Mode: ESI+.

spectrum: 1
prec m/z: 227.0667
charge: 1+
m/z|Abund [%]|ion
210.0396|100|C9H8NO5+ (NH3 lost)
182.0448|38|C8H8NO4+ (CH3NO lost)
164.0341|38|C8H6NO3+ (CH5NO2 lost)
209.1288|12|
138.0188|8|C6H4NO3+ (C3H7NO2 lost)
125.0710|7|C6H9N2O+
166.0492|6|C8H8NO3+ (CH3NO2 lost)
$$$$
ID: Ion C9H11N2O5+, likely [M+H]+ of C9H10N2O5; structure open. Likely class: Carboxylic acids and derivatives. Eluted at 10.6 min.

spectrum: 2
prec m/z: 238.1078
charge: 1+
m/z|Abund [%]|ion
136.0757|100|C8H10NO+ tyrosine immonium
165.0546|37|C9H9O3+ from *C(Cc1ccc(O)cc1)C(=O)O
182.0812|36|C9H12NO3+ from *NC(Cc1ccc(O)cc1)C(=O)O
197.1284|21|
192.1019|12|C11H14NO2+ (CH2O2 lost)
72.0816|9|
$$$$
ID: C12H15NO4, [M+H]+, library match (level 2). SMILES CCC(=O)NC(Cc1ccc(O)cc1)C(=O)O. Eluted at 10.8 min.

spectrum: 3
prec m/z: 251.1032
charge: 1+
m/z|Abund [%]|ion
146.0600|100|C9H8NO+
174.0551|66|C10H8NO2+ (C2H7NO2 lost)
94.0657|49|C6H8N+ from *c1ccccc1N
88.0399|48|C3H6NO2+
192.0653|33|C10H10NO3+ from *C(CC(=O)c1ccccc1N)C(=O)O
158.0449|27|C6H8NO4+ from *C(=O)CC(NC(C)=O)C(=O)O
130.0500|27|C5H8NO3+ from *CC(NC(C)=O)C(=O)O
70.0294|17|C3H4NO+
150.0548|15|C8H8NO2+
120.0447|15|C7H6NO+ from *C(=O)c1ccccc1N
60.0454|13|C2H6NO+
136.0760|8|C8H10NO+ from *CC(=O)c1ccccc1N
209.0926|6|C10H13N2O3+ (C2H2O lost)
163.0861|6|C9H11N2O+ (C3H4O3 lost)
$$$$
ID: Level 2: C12H14N2O4 | [M+H]+ | OC(=O)C(CC(=O)c1ccccc1N)NC(C)=O. Eluted at 10.8 min.

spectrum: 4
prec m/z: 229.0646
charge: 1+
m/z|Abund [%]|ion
229.0640|100|precursor
212.0371|76|C9H10NO3S+ (NH3 lost)
181.0964|36|C9H13N2O2+ (OS lost)
172.0061|18|C6H6NO3S+ (C3H7N lost)
183.0219|18|C7H7N2O2S+ (C2H6O lost)
186.0579|14|C8H12NO2S+ (HNCO lost)
125.0713|12|C6H9N2O+
128.1433|11|
95.0859|9|C7H11+
82.0660|6|C5H8N+
79.0716|6|
129.9877|6|
58.9447|5|
$$$$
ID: Ion formula C9H13N2O3S+; adduct and structure open. Eluted at 10.9 min.

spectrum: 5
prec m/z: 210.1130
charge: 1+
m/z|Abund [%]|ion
151.0752|100|C9H11O2+ (C2H5NO lost)
126.0748|28|
125.0710|25|
169.0969|10|
121.0841|7|
168.1016|7|C9H14NO2+ (C2H2O lost)
154.0694|7|
153.0659|7|
59.0500|5|C3H7O+
127.1030|5|
104.9463|4|
194.2338|4|
$$$$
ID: Ion formula C11H16NO3+; adduct and structure open. Eluted at 11.2 min.

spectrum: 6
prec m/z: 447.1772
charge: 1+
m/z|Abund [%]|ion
60.0453|100|C2H6NO+
182.0813|61|C9H12NO3+
178.0860|51|C10H12NO2+
224.0919|23|C11H14NO4+
136.0762|17|C8H10NO+
206.0816|16|C11H12NO3+
164.0712|16|C9H10NO2+
119.0497|8|C8H7O+
428.8406|6|
375.2265|5|
296.3477|5|
253.1766|5|
375.2825|5|
371.8254|5|
$$$$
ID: Ion formula C22H27N2O8+; adduct and structure open. Eluted at 11.7 min.
Possible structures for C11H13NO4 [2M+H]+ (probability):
- 3-acetamido-2-hydroxy-3-phenylpropanoic acid, CC(=O)NC(c1ccccc1)C(O)C(=O)O (in silico) (12%)
- other (88%)

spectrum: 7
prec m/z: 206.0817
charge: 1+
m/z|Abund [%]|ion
164.0704|100|C9H10NO2+ (C2H2O lost)
136.0756|54|C8H10NO+ (C3H2O2 lost)
60.0453|47|C2H6NO+
119.0495|15|C8H7O+ (C3H5NO2 lost)
75.0273|8|
147.9217|6|
83.9733|5|
$$$$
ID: Ion formula C11H12NO3+; adduct and structure open. May be an in-source fragment. Eluted at 11.7 min.

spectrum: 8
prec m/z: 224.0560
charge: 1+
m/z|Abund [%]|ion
162.0548|100|C9H8NO2+ (CH2O3 lost)
60.0453|42|C2H6NO+
182.0810|26|
141.9585|25|
159.9691|24|
136.0758|23|C8H10NO+ (C2O4 lost)
113.9641|23|
138.0189|11|C6H4NO3+ (C4H6O2 lost)
87.0450|9|C4H7O2+
131.9748|9|
119.0498|6|C8H7O+
180.0659|5|C9H10NO3+ (CO2 lost)
178.0865|5|
164.0708|4|
$$$$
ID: Ion formula C10H10NO5+; adduct and structure open. Eluted at 11.9 min.

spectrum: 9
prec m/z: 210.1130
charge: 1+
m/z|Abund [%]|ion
151.0753|100|C9H11O2+ (C2H5NO lost)
125.0709|15|
126.0749|15|
192.0112|14|
121.0844|9|
210.1124|9|precursor
168.1017|8|C9H14NO2+ (C2H2O lost)
59.0501|8|C3H7O+
164.0166|8|
169.0977|6|
167.0896|4|
$$$$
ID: Ion formula C11H16NO3+; adduct and structure open. Eluted at 12.1 min.

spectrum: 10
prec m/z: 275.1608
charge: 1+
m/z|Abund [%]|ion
86.0971|100|C5H12N+
74.0609|76|C3H8NO+
132.1020|70|C6H14NO2+
116.0709|32|C5H10NO2+
144.0656|20|C6H10NO3+
214.1110|6|
126.0541|5|C6H8NO2+
200.0640|4|
195.1930|4|
221.9106|4|
$$$$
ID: Ion C12H23N2O5+, likely [M+H]+ of C12H22N2O5; structure open. Likely class: Carboxylic acids and derivatives. Eluted at 12.4 min.

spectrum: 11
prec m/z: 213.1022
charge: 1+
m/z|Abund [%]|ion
195.0914|100|C13H11N2+ (H2O lost)
213.1017|69|precursor
185.0707|26|C11H9N2O+ (C2H4 lost)
84.9603|10|
86.0971|7|
70.0659|6|C4H8N+
125.9870|6|
154.8228|5|
$$$$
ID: Ion C13H13N2O+, likely [M+H]+ of C13H12N2O; structure open. Eluted at 12.9 min.
Possible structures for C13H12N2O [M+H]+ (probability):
- Cordysinin C, CC(O)c1nccc2c1[nH]c1ccccc12 (14%)
- 2-(9H-beta-Carbolin-1-yl)ethanol, OCCc1nccc2c1[nH]c1ccccc12 (6%)
- 1-(1H-perimidin-2-yl)ethanol, CC(O)C1=Nc2cccc3cccc(c23)N1 (4%)
- 1-(9H-pyrido[3,4-b]indol-3-yl)ethanol, CC(O)c1cc2c(cn1)[nH]c1ccccc12 (3%)
- other (73%)

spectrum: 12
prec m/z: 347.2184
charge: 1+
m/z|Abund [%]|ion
128.1071|100|C7H14NO+
132.1019|64|C6H14NO2+
86.0971|60|C5H12N+
174.1121|28|C8H16NO3+
156.1017|24|C8H14NO2+
91.8775|5|
$$$$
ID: Ion formula C16H31N2O6+; adduct and structure open. Likely class: Carboxylic acids and derivatives. Eluted at 13.1 min.
Possible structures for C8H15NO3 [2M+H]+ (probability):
- N-acetyl-l-leucine, CC(=O)NC(CC(C)C)C(=O)O (30%)
- N-Acetyl-allo-isoleucine, CCC(C)C(NC(C)=O)C(=O)O (5%)
- N-acetyl-d-norleucine, CCCCC(NC(C)=O)C(=O)O (4%)
- other (61%)

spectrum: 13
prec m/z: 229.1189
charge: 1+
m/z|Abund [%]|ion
86.0971|100|C5H12N+
183.1126|56|C9H15N2O2+ (CH2O2 lost)
98.0241|33|C4H4NO2+
127.0500|8|C5H7N2O2+
128.1436|7|
211.1430|7|
132.1023|6|C6H14NO2+ (C4H3NO2 lost)
72.0033|6|
70.0297|5|C3H4NO+
127.8540|5|
74.9538|5|
123.8424|5|
85.9858|4|
$$$$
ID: Ion C10H17N2O4+, likely [M+H]+ of C10H16N2O4; structure open. Likely class: Carboxylic acids and derivatives. Eluted at 14.2 min.
Possible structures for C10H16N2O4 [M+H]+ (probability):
- CC(C)CC(NC(=O)C=CC(N)=O)C(=O)O (in silico) (16%)
- CCC(C)C(NC(=O)C=CC(N)=O)C(=O)O (in silico) (5%)
- other (79%)

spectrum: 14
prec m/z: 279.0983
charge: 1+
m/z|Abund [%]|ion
174.0549|100|C10H8NO2+
146.0600|91|C9H8NO+
94.0657|39|C6H8N+
192.0652|36|C10H10NO3+ (C3H5NO2 lost)
88.0399|32|C3H6NO2+
158.0446|29|C6H8NO4+
130.0501|20|C5H8NO3+
202.0491|13|C11H8NO3+ (C2H7NO2 lost)
70.0296|10|C3H4NO+
136.0754|9|C8H10NO+
120.0449|8|C7H6NO+
60.0453|8|C2H6NO+
150.0546|8|C8H8NO2+
163.0864|8|C9H11N2O+
$$$$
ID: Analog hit: a known compound | CC(=O)NC(CC(=O)c1ccccc1N)C(=O)O | [M+H]+ | delta +27.9949 | +CO. Likely C13H14N2O5, observed as [M+H]+. The scaffold is a hypothesis. Eluted at 14.3 min.

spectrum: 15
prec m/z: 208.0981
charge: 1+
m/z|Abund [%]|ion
120.0810|100|C8H10N+ phenylalanine immonium
166.0862|38|C9H12NO2+ (C2H2O lost)
162.0912|16|C10H12NO+ (CH2O2 lost)
84.9603|5|
$$$$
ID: Neutral formula C11H13NO3 ([M+H]+); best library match N-acetylphenylalanine, SMILES C(c1ccccc1)C(NC(C)=O)C(=O)O. (Organic acids and derivatives / Carboxylic acids and derivatives). Eluted at 14.4 min.

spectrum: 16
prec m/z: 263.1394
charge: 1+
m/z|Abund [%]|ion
136.0756|100|C8H10NO+
72.0816|32|C4H10N+
83.0498|31|C5H7O+
263.1380|27|precursor
235.1443|27|C13H19N2O2+ (CO lost)
190.1226|25|C12H16NO+ (C2H3NO2 lost)
107.0495|20|C7H7O+
157.0968|17|C7H13N2O2+
203.0913|15|
113.0596|8|C6H9O2+
210.9043|6|
100.0761|6|C5H10NO+
$$$$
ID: Ion C14H19N2O3+, likely [M+H]+ of C14H18N2O3; structure open. Likely class: Carboxylic acids and derivatives. Eluted at 14.5 min.

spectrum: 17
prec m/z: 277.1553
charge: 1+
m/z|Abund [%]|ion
136.0757|100|C8H10NO+
86.0969|28|C5H12N+
107.0493|22|C7H7O+
171.1129|20|C8H15N2O2+
277.1553|19|precursor
204.1377|11|
249.1590|10|
232.1340|6|C14H18NO2+ (CH3NO lost)
131.8974|5|
114.0916|5|
237.1189|5|
91.8773|5|
104.0347|5|
142.8233|5|
$$$$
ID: C15H20N2O3, [M+H]+: Cyclo(Tyr-Leu) or an isomer (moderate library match). CC(C)CC1NC(=O)C(Cc2ccc(O)cc2)NC1=O. Belongs to Organic acids and derivatives > Carboxylic acids and derivatives. Eluted at 14.7 min.

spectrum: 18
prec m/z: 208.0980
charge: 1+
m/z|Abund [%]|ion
120.0810|100|C8H10N+ phenylalanine immonium
166.0862|35|C9H12NO2+ (C2H2O lost)
162.0913|16|C10H12NO+ (CH2O2 lost)
84.9604|15|
125.9866|4|
143.9969|4|
$$$$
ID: [M+H]+ of N-acetylphenylalanine (C11H13NO3); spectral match. CC(=O)NC(Cc1ccccc1)C(=O)O. Class: Carboxylic acids and derivatives. Eluted at 15.0 min.

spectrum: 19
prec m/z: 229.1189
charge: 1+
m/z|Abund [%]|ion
183.1127|100|C9H15N2O2+ (CH2O2 lost)
86.0971|66|C5H12N+
98.0241|27|C4H4NO2+
115.0505|16|C4H7N2O2+
127.0498|9|C5H7N2O2+
69.0708|7|C5H9+
166.0863|6|C9H12NO2+ (CH5NO2 lost)
$$$$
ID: Ion C10H17N2O4+, likely [M+H]+ of C10H16N2O4; structure open. Likely class: Carboxylic acids and derivatives. Eluted at 15.4 min.
Possible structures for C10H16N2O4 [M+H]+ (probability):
- CC(C)CC(NC(=O)C=CC(N)=O)C(=O)O (in silico) (16%)
- CCC(C)C(NC(=O)C=CC(N)=O)C(=O)O (in silico) (5%)
- other (79%)

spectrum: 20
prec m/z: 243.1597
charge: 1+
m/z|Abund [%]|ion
109.1015|100|C8H13+
207.1379|37|C13H19O2+ (2 H2O lost)
225.1482|18|C13H21O3+ (H2O lost)
127.0389|14|C6H7O3+
69.0708|14|C5H9+
243.1578|13|precursor
157.0857|12|C8H13O3+ (C5H10O lost)
67.0551|12|C5H7+
107.0857|10|C8H11+
169.0860|9|C9H13O3+ (C4H10O lost)
127.1121|8|C8H15O+
83.0498|7|C5H7O+
141.0542|6|C7H9O3+
81.0706|5|C6H9+
$$$$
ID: Ion C13H23O4+, likely [M+H]+ of C13H22O4; structure open. Eluted at 15.6 min.

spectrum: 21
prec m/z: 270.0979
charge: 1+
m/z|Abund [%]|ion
234.0759|100|C12H12NO4+ (2 H2O lost)
216.0653|99|C12H10NO3+ (3 H2O lost)
198.0547|65|C12H8NO2+ (H8O4 lost)
144.0435|9|
91.8832|8|
103.0401|7|
162.0550|7|C9H8NO2+
209.2159|7|
116.0557|7|
224.0043|6|
$$$$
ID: Ion C12H16NO6+, likely [M+H]+ of C12H15NO6; structure open. Likely class: Benzene and substituted derivatives. Eluted at 16.0 min.
Possible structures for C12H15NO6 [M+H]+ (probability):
- 2-(2,3,4,5-tetrahydroxypent-1-enylamino)benzoic acid, O=C(O)c1ccccc1NC=C(O)C(O)C(O)CO (48%)
- 2-[(2,3,4-trihydroxyoxolan-2-yl)methylamino]benzoic acid, O=C(O)c1ccccc1NCC1(O)OCC(O)C1O (13%)
- Nc1c(C(=O)O)cccc1C1OC(CO)C(O)C1O (6%)
- O=C(O)c1ccccc1NC1OC(CO)C(O)C1O (4%)
- 2-[(3,4,5-trihydroxyoxan-2-yl)amino]benzoic acid, O=C(O)c1ccccc1NC1OCC(O)C(O)C1O (4%)
- other (25%)

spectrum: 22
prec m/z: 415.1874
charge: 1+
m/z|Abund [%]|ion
166.0861|100|C9H12NO2+
120.0811|90|C8H10N+
162.0913|77|C10H12NO+
208.0968|14|C11H14NO3+
137.0465|10|C7H7NO2+•
190.0860|9|C11H12NO2+
261.0757|8|C14H13O5+
325.7295|5|
111.0390|5|
$$$$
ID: Ion formula C22H27N2O6+; adduct and structure open. Likely class: Carboxylic acids and derivatives. Eluted at 16.1 min.
Possible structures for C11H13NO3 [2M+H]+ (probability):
- N-acetylphenylalanine, CC(=O)NC(Cc1ccccc1)C(=O)O (30%)
- other (70%)

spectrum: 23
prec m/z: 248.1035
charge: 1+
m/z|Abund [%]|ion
188.0705|100|C11H10NO2+ from *C(Cc1c[nH]c2ccccc12)C(=O)O
159.0916|21|C10H11N2+ tryptophan immonium
146.0606|17|C9H8NO+
231.0759|11|C12H11N2O3+ (NH3 lost)
185.0706|8|C11H9N2O+ (CH5NO2 lost)
167.1071|6|
187.0866|5|C11H11N2O+ (CH3NO2 lost)
91.8768|5|
132.0814|5|C9H10N+ from *Cc1c[nH]c2ccccc12
202.0986|5|C11H12N3O+ (CH2O2 lost)
185.1172|5|
$$$$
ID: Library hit: NC(=O)NC(Cc1c[nH]c2ccccc12)C(=O)O; C12H13N3O3; [M+H]+. Eluted at 16.1 min.

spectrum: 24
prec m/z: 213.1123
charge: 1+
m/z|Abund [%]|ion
139.0389|100|C7H7O3+ (C4H10O lost)
213.1120|22|precursor
195.1015|20|C11H15O3+ (H2O lost)
139.0751|16|C8H11O2+ (C3H6O2 lost)
169.0859|8|C9H13O3+ (C2H4O lost)
97.0289|6|C5H5O2+
83.0499|5|C5H7O+
167.1066|4|C10H15O2+ (CH2O2 lost)
$$$$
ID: Ion formula C11H17O4+; adduct and structure open. Eluted at 16.4 min.

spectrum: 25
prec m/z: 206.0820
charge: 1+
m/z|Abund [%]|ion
160.0757|100|C10H10NO+ (CH2O2 lost)
188.0704|90|C11H10NO2+ (H2O lost)
206.0808|69|precursor
118.0654|56|C8H8N+ from *c1c[nH]c2ccccc12
146.0599|55|C9H8NO+ (C2H4O2 lost)
130.0651|50|C9H8N+ indolylmethyl (quinolinium)
170.0599|23|C11H8NO+ (2 H2O lost)
164.0705|16|
136.0758|14|
144.0810|12|C10H10N+ (CH2O3 lost)
132.0810|8|C9H10N+ from *Cc1c[nH]c2ccccc12
198.7642|6|
94.9795|4|
$$$$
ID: Indolelactic acid, C11H11NO3, [M+H]+, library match (level 2). SMILES C(c1c[nH]c2ccccc12)C(O)C(=O)O. Class: Indoles and derivatives. Eluted at 16.7 min.

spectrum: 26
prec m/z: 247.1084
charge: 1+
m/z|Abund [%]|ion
188.0705|100|C11H10NO2+ from *C(Cc1c[nH]c2ccccc12)C(=O)O
159.0916|76|C10H11N2+ tryptophan immonium
201.1022|57|C12H13N2O+ (CH2O2 lost)
130.0652|25|C9H8N+ indolylmethyl (quinolinium)
205.0971|12|C11H13N2O2+ (C2H2O lost)
146.0599|12|C9H8NO+
187.0865|11|C11H11N2O+ (C2H4O2 lost)
170.0599|7|C11H8NO+ (C2H7NO2 lost)
132.0808|6|C9H10N+ from *Cc1c[nH]c2ccccc12
$$$$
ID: Putatively N-Acetyltryptophan (C13H14N2O3, [M+H]+): CC(=O)NC(Cc1c[nH]c2ccccc12)C(=O)O. Class: Organic acids and derivatives / Carboxylic acids and derivatives. Eluted at 16.9 min.

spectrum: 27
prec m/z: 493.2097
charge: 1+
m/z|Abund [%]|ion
201.1024|100|C12H13N2O+
188.0700|59|C11H10NO2+
159.0915|40|C10H11N2+
205.0969|28|C11H13N2O2+
247.1079|19|C13H15N2O3+
130.0652|16|C9H8N+
229.0969|15|C13H13N2O2+
187.0869|15|C11H11N2O+
473.6723|9|
164.9172|8|
70.9064|8|
236.1191|8|C15H14N3+
91.8833|7|
217.9472|7|
$$$$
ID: Ion formula C26H29N4O6+; adduct and structure open. Likely class: Carboxylic acids and derivatives. Eluted at 17.1 min.
Possible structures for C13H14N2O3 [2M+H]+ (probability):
- N-Acetyltryptophan, CC(=O)NC(Cc1c[nH]c2ccccc12)C(=O)O (30%)
- other (70%)

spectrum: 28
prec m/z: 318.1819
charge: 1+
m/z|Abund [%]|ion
259.1438|100|C15H19N2O2+ (C2H5NO lost)
276.1704|73|C15H22N3O2+ (C2H2O lost)
318.1816|25|precursor
303.0746|9|
126.0915|8|C7H12NO+
84.0817|7|C5H10N+
175.0867|6|C10H11N2O+
129.1023|6|C6H13N2O+
120.0812|5|C8H10N+
181.1613|5|
237.2208|5|
$$$$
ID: Ion C17H24N3O3+, likely [M+H]+ of C17H23N3O3; structure open. Likely class: Carboxylic acids and derivatives. Eluted at 17.2 min.
Possible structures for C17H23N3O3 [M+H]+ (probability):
- CC(=O)NCCCCC1NC(=O)C(Cc2ccccc2)NC1=O (in silico) (17%)
- other (83%)

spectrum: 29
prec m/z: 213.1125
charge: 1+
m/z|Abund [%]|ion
139.0389|100|C7H7O3+ (C4H10O lost)
213.1120|21|precursor
195.1016|16|C11H15O3+ (H2O lost)
139.0751|15|C8H11O2+ (C3H6O2 lost)
169.0858|9|C9H13O3+ (C2H4O lost)
97.0289|8|C5H5O2+
83.0498|7|C5H7O+
123.0805|4|C8H11O+ (C3H6O3 lost)
$$$$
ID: Ion C11H17O4+, likely [M+H]+ of C11H16O4; structure open. Eluted at 17.2 min.
Possible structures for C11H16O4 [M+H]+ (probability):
- Germicidin O, Cc1c(C(C)C(C)O)oc(=O)c(C)c1O (22%)
- Germicidin N, CCc1c(O)cc(C(C)C(C)O)oc1=O (17%)
- other (61%)

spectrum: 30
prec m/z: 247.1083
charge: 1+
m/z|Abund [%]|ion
188.0706|100|C11H10NO2+ from *C(Cc1c[nH]c2ccccc12)C(=O)O
159.0916|73|C10H11N2+ tryptophan immonium
201.1022|60|C12H13N2O+ (CH2O2 lost)
130.0652|25|C9H8N+ indolylmethyl (quinolinium)
205.0972|12|C11H13N2O2+ (C2H2O lost)
187.0865|12|C11H11N2O+ (C2H4O2 lost)
146.0600|9|C9H8NO+
170.0599|6|C11H8NO+ (C2H7NO2 lost)
132.0808|4|C9H10N+ from *Cc1c[nH]c2ccccc12
$$$$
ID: N-Acetyltryptophan, C13H14N2O3, [M+H]+, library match (level 2). SMILES CC(=O)NC(Cc1c[nH]c2ccccc12)C(=O)O. (Carboxylic acids and derivatives). Eluted at 17.4 min.

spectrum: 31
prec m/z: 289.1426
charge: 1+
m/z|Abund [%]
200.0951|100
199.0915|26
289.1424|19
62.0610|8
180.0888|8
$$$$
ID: Not annotated. Eluted at 17.5 min.

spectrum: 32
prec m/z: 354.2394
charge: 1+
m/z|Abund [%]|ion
167.1542|100|C10H19N2+
195.1493|86|C11H19N2O+
70.0660|73|C4H8N+
223.1441|68|C12H19N2O2+
86.0972|44|C5H12N+
98.0969|41|C6H12N+
84.0815|26|C5H10N+
257.1857|21|C13H25N2O3+ (C5H7NO lost)
354.2382|10|precursor
287.0341|7|
120.1328|7|
53.9064|5|
$$$$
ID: Ion C18H32N3O4+, likely [M+H]+ of C18H31N3O4; structure open. Likely class: Carboxylic acids and derivatives. Eluted at 18.1 min.

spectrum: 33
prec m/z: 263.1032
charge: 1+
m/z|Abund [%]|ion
120.0809|100|C8H10N+
83.0499|25|C5H7O+
217.0968|20|C12H13N2O2+ (CH2O2 lost)
98.0242|19|C4H4NO2+
203.0916|16|
113.0601|5|C6H9O2+
166.0860|4|C9H12NO2+ (C4H3NO2 lost)
$$$$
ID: Ion C13H15N2O4+, likely [M+H]+ of C13H14N2O4; structure open. Likely class: Carboxylic acids and derivatives. Eluted at 18.3 min.
Possible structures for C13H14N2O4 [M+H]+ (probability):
- NC(=O)C=CC(=O)NC(Cc1ccccc1)C(=O)O (in silico) (16%)
- other (84%)

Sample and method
Source: Streptomyces coelicolor
Mass spectrometer: Diones UltiMate 3000
Preparation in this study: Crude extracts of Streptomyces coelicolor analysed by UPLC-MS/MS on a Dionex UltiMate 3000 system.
Project: Streptomyces data August 2019
